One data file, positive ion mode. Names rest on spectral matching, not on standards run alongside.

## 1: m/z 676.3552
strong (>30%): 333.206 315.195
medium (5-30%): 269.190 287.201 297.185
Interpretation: Peaks explained: 333.206 C20H29O4+, 315.195 C20H27O3+, 297.185 C20H25O2+, 287.201 C19H27O2+, 269.190 C19H25O+. Ion C32H54NO14+, likely [M+NH4]+ of C32H50O14; structure open. Class: Prenol lipids. Estimated probability 0.99. tR 3.6 min.

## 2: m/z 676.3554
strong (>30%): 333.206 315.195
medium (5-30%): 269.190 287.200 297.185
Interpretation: Fragments: 333.206 C20H29O4+, 315.195 C20H27O3+, 269.190 C19H25O+. Ion C32H54NO14+, likely [M+NH4]+ of C32H50O14; structure open. Class: Prenol lipids. Estimated probability 0.99. tR 3.6 min.

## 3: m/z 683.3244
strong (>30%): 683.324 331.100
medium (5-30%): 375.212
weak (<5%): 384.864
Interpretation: Fragments: 375.212 C29H27+, 331.100 C12H20NaO9+. The ion is C32H52NaO14+. Estimated probability 0.96. tR 3.6 min.

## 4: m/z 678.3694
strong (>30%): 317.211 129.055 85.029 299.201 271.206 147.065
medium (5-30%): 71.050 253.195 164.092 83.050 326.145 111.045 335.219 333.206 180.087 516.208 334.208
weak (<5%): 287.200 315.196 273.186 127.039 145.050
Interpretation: Assigned ions: 317.211 C20H29O3+, 299.201 C20H27O2+, 271.206 C19H27O+, 147.065 C6H11O4+, 129.055 C6H9O3+, 85.029 C4H5O2+. Ion C32H56NO14+, likely [M+NH4]+ of C32H52O14; structure open. Class: Prenol lipids. Estimated probability 0.92. tR 3.6 min.

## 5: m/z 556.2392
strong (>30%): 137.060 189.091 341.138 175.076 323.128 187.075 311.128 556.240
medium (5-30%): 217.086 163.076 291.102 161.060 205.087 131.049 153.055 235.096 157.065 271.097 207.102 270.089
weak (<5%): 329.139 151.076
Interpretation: Assigned ions: 189.091 C12H13O2+, 187.075 C12H11O2+, 175.076 C11H11O2+, 137.060 C8H9O2+. C26H34O12, [M+NH4]+, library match (level 2). SMILES COc1cc(C(O)C2COC(c3ccc(OC4OC(CO)C(O)C(O)C4O)c(OC)c3)C2CO)ccc1O Regioisomers cannot be ruled out by MS2. Class: Lignans, neolignans and related compounds > Lignan glycosides. tR 3.6 min.

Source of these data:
Organism: Stokesia
Acquired on: Orbitrap Fusion
Material: leaf
Setting: botanical garden, adult live plants
Title: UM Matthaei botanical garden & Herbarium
Keywords: Plant peptides
